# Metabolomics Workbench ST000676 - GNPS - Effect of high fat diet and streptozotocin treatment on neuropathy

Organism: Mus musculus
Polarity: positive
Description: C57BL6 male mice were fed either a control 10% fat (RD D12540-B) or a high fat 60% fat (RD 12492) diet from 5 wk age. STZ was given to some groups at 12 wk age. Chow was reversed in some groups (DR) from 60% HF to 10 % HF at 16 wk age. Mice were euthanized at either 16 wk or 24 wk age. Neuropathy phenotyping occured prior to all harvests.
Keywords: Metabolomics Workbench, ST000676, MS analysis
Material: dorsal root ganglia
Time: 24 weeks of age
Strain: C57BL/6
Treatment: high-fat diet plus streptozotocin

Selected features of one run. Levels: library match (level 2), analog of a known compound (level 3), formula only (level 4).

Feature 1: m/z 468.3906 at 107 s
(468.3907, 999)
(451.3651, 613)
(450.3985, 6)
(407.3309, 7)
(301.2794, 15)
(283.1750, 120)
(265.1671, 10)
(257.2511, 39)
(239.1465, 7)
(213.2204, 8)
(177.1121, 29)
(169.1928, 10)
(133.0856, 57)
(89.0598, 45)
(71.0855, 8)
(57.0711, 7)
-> Ion C24H54NO7+, likely [M+NH4]+ of C24H50O7; structure open.
Peaks: 468.3907: C24H54NO7+ precursor; 451.3651: C24H51O7+ (loss of NH3); 283.1750: C12H27O7+
Candidates for C24H50O7 [M+NH4]+, with the chance of each: Hexaethylene glycol monododecyl ether, CCCCCCCCCCCCOCCOCCOCCOCCOCCOCCO 45%; CCCCCCCCCCC(C)OCCOCCOCCOCCOCCOCCO (in silico) 4%; CCCCCCCC(CCCC)OCCOCCOCCOCCOCCOCCO 3%; none of these 48%

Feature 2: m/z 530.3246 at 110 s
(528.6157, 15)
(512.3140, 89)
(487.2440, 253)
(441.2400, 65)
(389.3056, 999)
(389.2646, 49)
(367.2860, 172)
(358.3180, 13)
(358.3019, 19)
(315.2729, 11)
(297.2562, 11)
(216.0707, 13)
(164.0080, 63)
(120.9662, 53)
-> [M+H]+ of LPE 22:4, C27H48NO7P (rule-based lipid annotation).
Peaks: 512.3140: C27H47NO6P+ (loss of H2O); 441.2400: C23H38O6P+ (loss of C4H11NO); 389.3056: C25H41O3+; 367.2860: C22H39O4+

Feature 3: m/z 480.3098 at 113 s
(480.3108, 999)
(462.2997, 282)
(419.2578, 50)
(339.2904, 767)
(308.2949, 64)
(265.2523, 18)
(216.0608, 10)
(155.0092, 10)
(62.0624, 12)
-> [M+H]+ of LPE 18:1, C23H46NO7P (rule-based lipid annotation).
Peaks: 480.3108: C23H47NO7P+ precursor; 462.2997: C23H45NO6P+ (loss of H2O); 419.2578: C21H40O6P+ (loss of C2H7NO); 339.2904: C21H39O3+; 308.2949: C20H38NO+

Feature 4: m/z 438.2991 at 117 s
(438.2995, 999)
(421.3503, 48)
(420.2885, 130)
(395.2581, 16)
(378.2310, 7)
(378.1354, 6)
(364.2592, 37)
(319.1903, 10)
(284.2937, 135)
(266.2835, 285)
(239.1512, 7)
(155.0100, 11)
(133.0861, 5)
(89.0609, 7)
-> [M+H]+ of C21H44NO6P. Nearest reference: LPE O-16:1; the fit is partial.
Peaks: 438.2995: C21H45NO6P+ precursor; 420.2885: C21H43NO5P+ (loss of H2O); 364.2592: C18H39NO4P+ (loss of C3H6O2); 284.2937: C18H38NO+; 266.2835: C18H36N+; 155.0100: C3H8O5P+

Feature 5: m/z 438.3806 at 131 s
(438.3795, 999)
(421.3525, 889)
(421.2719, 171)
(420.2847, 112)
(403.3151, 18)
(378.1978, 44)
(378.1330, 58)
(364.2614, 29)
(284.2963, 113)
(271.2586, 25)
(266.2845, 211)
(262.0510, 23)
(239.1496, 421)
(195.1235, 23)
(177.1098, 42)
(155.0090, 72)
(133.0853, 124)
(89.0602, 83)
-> Ion C23H52NO6+, likely [M+NH4]+ of C23H48O6; structure open. Class: Organooxygen compounds.
Peaks: 438.3795: C23H52NO6+ precursor; 421.3525: C23H49O6+ (loss of NH3); 239.1496: C10H23O6+
Candidates for C23H48O6 [M+NH4]+, with the chance of each: 2-[2-[2-[2-(2-tridecoxyethoxy)ethoxy]ethoxy]ethoxy]ethanol, CCCCCCCCCCCCCOCCOCCOCCOCCOCCO 30%; none of these 70%

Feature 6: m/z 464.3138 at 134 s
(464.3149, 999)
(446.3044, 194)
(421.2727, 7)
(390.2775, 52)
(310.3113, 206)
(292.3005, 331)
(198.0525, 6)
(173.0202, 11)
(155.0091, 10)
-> [M+H]+ of LPE O-18:2, C23H46NO6P.
Peaks: 464.3149: C23H47NO6P+ precursor; 446.3044: C23H45NO5P+ (loss of H2O); 390.2775: C20H41NO4P+ (loss of C3H6O2); 310.3113: C20H40NO+; 292.3005: C20H38N+

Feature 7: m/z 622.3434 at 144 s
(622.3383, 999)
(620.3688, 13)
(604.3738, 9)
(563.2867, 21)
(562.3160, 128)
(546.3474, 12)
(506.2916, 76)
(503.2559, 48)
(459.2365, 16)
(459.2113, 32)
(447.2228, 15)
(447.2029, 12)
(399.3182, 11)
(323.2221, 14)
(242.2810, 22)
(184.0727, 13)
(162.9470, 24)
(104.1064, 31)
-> No annotation.

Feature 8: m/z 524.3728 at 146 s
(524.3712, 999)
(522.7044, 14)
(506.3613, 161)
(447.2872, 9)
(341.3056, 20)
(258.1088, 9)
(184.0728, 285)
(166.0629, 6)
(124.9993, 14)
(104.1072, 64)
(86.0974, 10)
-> Level 3: LPC 18:0 | C26H54NO7P | [M+H]+.
Peaks: 524.3712: C26H55NO7P+ precursor; 506.3613: C26H53NO6P+ (loss of H2O); 341.3056: C21H41O3+; 184.0728: C5H15NO4P+; 124.9993: C2H6O4P+; 104.1072: C5H14NO+

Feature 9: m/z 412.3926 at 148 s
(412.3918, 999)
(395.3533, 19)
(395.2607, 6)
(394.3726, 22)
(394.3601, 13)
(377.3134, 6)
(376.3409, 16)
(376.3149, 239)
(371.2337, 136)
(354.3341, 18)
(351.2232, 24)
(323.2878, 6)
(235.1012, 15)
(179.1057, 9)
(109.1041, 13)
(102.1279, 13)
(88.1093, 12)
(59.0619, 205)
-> No annotation.

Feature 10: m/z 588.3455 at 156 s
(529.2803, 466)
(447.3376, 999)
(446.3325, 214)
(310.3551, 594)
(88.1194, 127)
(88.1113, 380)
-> Unknown.

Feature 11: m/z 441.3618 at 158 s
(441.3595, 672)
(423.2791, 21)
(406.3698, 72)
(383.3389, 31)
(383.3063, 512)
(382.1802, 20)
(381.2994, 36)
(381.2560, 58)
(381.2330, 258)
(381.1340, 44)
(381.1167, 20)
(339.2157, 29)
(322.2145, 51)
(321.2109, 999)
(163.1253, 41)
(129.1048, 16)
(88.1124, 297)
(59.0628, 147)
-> Unassigned.

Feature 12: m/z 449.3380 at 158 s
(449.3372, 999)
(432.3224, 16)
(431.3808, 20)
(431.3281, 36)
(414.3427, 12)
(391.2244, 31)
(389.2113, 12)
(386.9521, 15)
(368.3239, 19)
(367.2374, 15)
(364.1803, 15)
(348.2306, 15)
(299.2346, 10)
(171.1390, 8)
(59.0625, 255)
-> Unassigned.

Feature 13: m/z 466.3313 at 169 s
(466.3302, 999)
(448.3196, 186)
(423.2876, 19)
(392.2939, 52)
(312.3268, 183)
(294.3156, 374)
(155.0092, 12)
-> Ion C23H49NO6P+, likely [M+H]+ of C23H48NO6P; structure open.
Peaks: 466.3302: C23H49NO6P+ precursor; 448.3196: C23H47NO5P+ (loss of H2O); 423.2876: C21H44O6P+ (loss of C2H5N); 392.2939: C20H43NO4P+ (loss of C3H6O2); 312.3268: C20H42NO+; 294.3156: C20H40N+

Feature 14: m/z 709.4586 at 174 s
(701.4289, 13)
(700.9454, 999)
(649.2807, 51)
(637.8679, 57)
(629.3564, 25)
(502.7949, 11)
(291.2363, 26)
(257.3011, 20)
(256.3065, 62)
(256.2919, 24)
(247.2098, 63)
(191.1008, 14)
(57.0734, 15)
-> No annotation.

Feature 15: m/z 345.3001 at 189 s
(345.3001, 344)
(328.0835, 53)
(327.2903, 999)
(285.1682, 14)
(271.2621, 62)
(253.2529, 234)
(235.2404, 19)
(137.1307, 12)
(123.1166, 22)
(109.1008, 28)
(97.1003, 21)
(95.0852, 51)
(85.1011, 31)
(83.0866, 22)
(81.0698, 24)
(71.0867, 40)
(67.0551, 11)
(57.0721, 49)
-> The ion is C20H41O4+. Class: Glycerolipids.
Peaks: 345.3001: C20H41O4+ precursor; 327.2903: C20H39O3+ (loss of H2O); 271.2621: C17H35O2+ (loss of C3H6O2); 253.2529: C17H33O+ (loss of C3H8O3); 95.0852: C7H11+; 71.0867: C5H11+

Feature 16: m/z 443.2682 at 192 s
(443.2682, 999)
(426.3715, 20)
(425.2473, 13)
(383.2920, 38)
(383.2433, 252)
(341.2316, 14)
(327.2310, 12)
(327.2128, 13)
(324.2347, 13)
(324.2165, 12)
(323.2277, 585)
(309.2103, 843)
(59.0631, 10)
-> Not annotated.

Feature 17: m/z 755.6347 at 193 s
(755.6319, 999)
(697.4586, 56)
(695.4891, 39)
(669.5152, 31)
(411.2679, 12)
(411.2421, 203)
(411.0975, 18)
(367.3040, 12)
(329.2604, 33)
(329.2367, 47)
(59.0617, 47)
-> No confident match or formula.

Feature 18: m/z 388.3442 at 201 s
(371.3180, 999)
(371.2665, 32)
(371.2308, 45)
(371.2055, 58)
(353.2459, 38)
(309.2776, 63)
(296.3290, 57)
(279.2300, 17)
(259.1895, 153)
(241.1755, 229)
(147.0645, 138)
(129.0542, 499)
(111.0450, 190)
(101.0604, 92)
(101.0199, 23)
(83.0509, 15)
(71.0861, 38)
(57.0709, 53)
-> The ion is C22H46NO4+.
Peaks: 371.3180: C22H43O4+ (loss of NH3); 309.2776: C20H37O2+ (loss of C2H9NO2); 296.3290: C20H42N+ (loss of C2H4O4); 259.1895: C14H27O4+; 147.0645: C6H11O4+; 129.0542: C6H9O3+; 111.0450: C6H7O2+; 101.0604: C5H9O2+; 57.0709: C4H9+

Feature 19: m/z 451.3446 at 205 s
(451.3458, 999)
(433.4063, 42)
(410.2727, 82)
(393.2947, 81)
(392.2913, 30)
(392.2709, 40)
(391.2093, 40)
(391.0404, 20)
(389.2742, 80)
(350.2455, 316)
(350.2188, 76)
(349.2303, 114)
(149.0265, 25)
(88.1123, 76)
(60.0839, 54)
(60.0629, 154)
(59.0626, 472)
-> No confident match or formula.

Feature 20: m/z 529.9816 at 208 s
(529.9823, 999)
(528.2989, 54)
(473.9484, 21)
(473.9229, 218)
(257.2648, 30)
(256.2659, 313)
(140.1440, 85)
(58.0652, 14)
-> No annotation.

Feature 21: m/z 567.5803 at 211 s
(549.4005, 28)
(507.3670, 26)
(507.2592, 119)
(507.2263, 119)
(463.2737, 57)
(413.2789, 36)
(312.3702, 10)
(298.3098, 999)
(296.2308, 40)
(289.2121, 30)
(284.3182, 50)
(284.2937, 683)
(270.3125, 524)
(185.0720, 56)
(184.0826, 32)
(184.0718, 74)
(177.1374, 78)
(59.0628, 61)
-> Unassigned.

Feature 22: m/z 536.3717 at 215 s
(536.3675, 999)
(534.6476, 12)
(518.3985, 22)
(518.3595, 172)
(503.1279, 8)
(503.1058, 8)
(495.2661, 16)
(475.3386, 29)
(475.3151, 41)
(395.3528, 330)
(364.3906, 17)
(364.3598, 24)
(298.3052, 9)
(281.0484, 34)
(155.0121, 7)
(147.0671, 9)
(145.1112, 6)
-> Level 3: LPE 22:1 | C27H54NO7P | [M+H]+.
Peaks: 536.3675: C27H55NO7P+ precursor; 518.3595: C27H53NO6P+ (loss of H2O); 475.3151: C25H48O6P+ (loss of C2H7NO); 395.3528: C25H47O3+; 364.3598: C24H46NO+

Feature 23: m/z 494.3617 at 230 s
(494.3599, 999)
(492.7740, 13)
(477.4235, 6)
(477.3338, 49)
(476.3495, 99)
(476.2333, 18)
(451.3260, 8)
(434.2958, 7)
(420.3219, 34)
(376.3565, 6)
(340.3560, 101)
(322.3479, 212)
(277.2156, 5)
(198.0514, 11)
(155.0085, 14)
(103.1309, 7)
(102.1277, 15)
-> [M+H]+ of C25H52NO6P. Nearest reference: LPE O-20:1; the fit is partial.
Peaks: 494.3599: C25H53NO6P+ precursor; 322.3479: C22H44N+

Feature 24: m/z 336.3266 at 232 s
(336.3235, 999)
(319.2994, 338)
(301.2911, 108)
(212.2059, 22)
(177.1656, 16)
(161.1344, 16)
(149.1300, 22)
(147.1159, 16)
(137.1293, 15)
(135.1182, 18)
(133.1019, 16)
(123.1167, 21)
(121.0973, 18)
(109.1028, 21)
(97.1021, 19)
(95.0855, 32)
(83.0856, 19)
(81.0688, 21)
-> The ion is C22H42NO+.
Peaks: 336.3235: C22H42NO+ precursor; 319.2994: C22H39O+ (loss of NH3); 301.2911: C22H37+ (loss of H2O + NH3); 147.1159: C11H15+; 133.1019: C10H13+; 123.1167: C9H15+; 97.1021: C7H13+; 95.0855: C7H11+; 83.0856: C6H11+; 81.0688: C6H9+

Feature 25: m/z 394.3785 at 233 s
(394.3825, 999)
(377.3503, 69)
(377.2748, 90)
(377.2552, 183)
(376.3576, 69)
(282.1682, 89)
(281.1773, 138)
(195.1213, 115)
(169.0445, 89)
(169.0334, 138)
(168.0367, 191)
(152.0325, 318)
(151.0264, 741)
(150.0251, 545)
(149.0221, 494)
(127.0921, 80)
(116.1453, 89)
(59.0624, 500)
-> Not annotated.

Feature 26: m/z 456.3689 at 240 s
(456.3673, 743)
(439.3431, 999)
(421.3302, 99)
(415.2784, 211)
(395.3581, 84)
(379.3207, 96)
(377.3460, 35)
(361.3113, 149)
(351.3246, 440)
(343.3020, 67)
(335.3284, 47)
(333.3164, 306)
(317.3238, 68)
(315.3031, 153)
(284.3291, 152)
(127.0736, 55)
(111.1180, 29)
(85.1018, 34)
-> Ion C26H50NO5+, likely [M+NH4]+ of C26H46O5; structure open.
Peaks: 456.3673: C26H50NO5+ precursor; 439.3431: C26H47O5+ (loss of NH3); 421.3302: C26H45O4+ (loss of H2O + NH3); 379.3207: C24H43O3+ (loss of C2H7NO2); 361.3113: C24H41O2+ (loss of C2H9NO3); 351.3246: C23H43O2+; 343.3020: C24H39O+; 335.3284: C23H43O+; 333.3164: C23H41O+; 315.3031: C23H39+; 284.3291: C19H42N+
Candidates for C26H46O5 [M+NH4]+, with the chance of each: CCCCCCCCCCCCCCCCCC=C1CC(CO)(COC(C)=O)OC1=O 23%; none of these 77%

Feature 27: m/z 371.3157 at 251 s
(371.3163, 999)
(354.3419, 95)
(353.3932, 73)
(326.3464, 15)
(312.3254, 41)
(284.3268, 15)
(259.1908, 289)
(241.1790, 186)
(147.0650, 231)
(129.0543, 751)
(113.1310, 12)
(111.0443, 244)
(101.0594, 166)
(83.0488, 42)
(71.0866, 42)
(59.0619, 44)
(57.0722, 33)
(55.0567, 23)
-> Di(2-ethylhexyl) adipate, C22H42O4, [M+H]+, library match (level 2). SMILES CCCCC(CC)COC(=O)CCCCC(=O)OCC(CC)CCCC.
Peaks: 371.3163: C22H43O4+ precursor; 259.1908: C14H27O4+; 241.1790: C14H25O3+; 147.0650: C6H11O4+; 129.0543: C6H9O3+; 111.0443: C6H7O2+; 101.0594: C5H9O2+; 83.0488: C5H7O+; 71.0866: C5H11+

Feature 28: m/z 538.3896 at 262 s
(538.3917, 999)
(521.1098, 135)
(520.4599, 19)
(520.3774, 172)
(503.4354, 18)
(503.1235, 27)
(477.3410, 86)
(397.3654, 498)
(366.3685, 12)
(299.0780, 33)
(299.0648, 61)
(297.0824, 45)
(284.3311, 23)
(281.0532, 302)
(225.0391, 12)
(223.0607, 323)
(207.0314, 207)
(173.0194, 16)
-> [M+H]+ of LPE 22:0, C27H56NO7P (rule-based lipid annotation).
Peaks: 538.3917: C27H57NO7P+ precursor; 520.3774: C27H55NO6P+ (loss of H2O); 397.3654: C25H49O3+; 284.3311: C19H42N+

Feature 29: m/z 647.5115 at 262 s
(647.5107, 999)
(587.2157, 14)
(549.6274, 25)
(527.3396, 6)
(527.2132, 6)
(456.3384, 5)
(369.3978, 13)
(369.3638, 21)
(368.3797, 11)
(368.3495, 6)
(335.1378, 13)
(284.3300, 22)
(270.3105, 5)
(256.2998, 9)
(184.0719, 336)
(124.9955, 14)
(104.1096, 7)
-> Level 3: SM 30:1;O2 | C35H71N2O6P | [M+H]+.
Peaks: 647.5107: C35H72N2O6P+ precursor; 284.3300: C19H42N+; 184.0719: C5H15NO4P+
